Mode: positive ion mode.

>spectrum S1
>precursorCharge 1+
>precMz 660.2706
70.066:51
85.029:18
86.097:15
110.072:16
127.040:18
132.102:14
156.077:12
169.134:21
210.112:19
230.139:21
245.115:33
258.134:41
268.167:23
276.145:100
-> Likely formula C26H45NO18 ([M+H]+, ion C26H46NO18+). (p = 0.97). Retention time: 357 s.

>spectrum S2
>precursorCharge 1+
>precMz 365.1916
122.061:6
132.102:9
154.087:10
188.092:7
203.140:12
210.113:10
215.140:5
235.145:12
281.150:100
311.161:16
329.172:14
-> Assigned ions: 311.161 C15H23N2O5+, 281.150 C14H21N2O4+. Likely formula C15H28N2O8 ([M+H]+, ion C15H29N2O8+). (p = 0.83). Retention time: 357 s.

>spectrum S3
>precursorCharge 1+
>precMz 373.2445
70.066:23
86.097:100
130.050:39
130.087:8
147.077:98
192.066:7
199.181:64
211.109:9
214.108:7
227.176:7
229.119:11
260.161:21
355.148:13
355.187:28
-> Fragments: 199.181 C11H23N2O+, 147.077 C5H11N2O3+, 130.050 C5H8NO3+, 86.097 C5H12N+. Likely formula C17H32N4O5 ([M+H]+, ion C17H33N4O5+). (p = 1.00). Retention time: 357 s.

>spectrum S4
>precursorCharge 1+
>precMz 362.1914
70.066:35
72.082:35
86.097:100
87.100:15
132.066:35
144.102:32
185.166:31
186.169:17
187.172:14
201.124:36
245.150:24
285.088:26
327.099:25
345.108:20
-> Fragment formulas: 201.124 C9H17N2O3+, 86.097 C5H12N+. Likely formula C15H27N3O7 ([M+H]+, ion C15H28N3O7+). (p = 0.96). Retention time: 356 s.

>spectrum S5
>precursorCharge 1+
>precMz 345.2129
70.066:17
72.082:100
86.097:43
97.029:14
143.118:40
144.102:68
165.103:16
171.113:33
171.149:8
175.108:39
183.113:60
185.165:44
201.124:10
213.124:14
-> Fragment formulas: 144.102 C7H14NO2+, 72.082 C4H10N+. Likely formula C15H28N4O5 ([M+H]+, ion C15H29N4O5+). (p = 0.99). Retention time: 356 s.

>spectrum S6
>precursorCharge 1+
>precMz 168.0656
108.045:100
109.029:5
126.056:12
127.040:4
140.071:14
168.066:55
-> Main product ions: 140.071 C7H10NO2+, 126.056 C6H8NO2+, 109.029 C6H5O2+, 108.045 C6H6NO+. Likely formula C8H9NO3 ([M+H]+, ion C8H10NO3+). (p = 0.95). Retention time: 358 s.
Candidates for C8H9NO3 [M+H]+, with the chance of each: 0.50 3-Hydroxyacetaminophen, CC(=O)Nc1ccc(O)c(O)c1; 0.03 N-(1-hydroxy-4-oxocyclohexa-2,5-dien-1-yl)acetamide, CC(=O)NC1(O)C=CC(=O)C=C1; 0.47 none of these

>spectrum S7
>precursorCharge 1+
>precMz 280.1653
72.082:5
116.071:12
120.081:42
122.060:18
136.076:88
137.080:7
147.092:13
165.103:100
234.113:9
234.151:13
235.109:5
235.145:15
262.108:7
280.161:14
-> Fragment formulas: 165.103 C9H13N2O+, 136.076 C8H10NO+, 120.081 C8H10N+. Likely formula C14H21N3O3 ([M+H]+, ion C14H22N3O3+). (p = 0.76). Retention time: 356 s.

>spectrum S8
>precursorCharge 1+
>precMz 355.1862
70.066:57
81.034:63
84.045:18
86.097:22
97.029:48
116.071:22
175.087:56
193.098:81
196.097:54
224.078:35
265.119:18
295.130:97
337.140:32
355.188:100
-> Main product ions: 295.130 C14H19N2O5+, 193.098 C10H13N2O2+. The ion is C17H27N2O6+. (p = 0.96). Retention time: 356 s.

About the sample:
Source given for the study: cereal vinegar sediment (food)
Acquired on: Q Exactive HF-X
Method: positive mode, HSS T3, Q Exactive HF-X
Extract: 80% methanol
Material: cereal vinegar sediment
Data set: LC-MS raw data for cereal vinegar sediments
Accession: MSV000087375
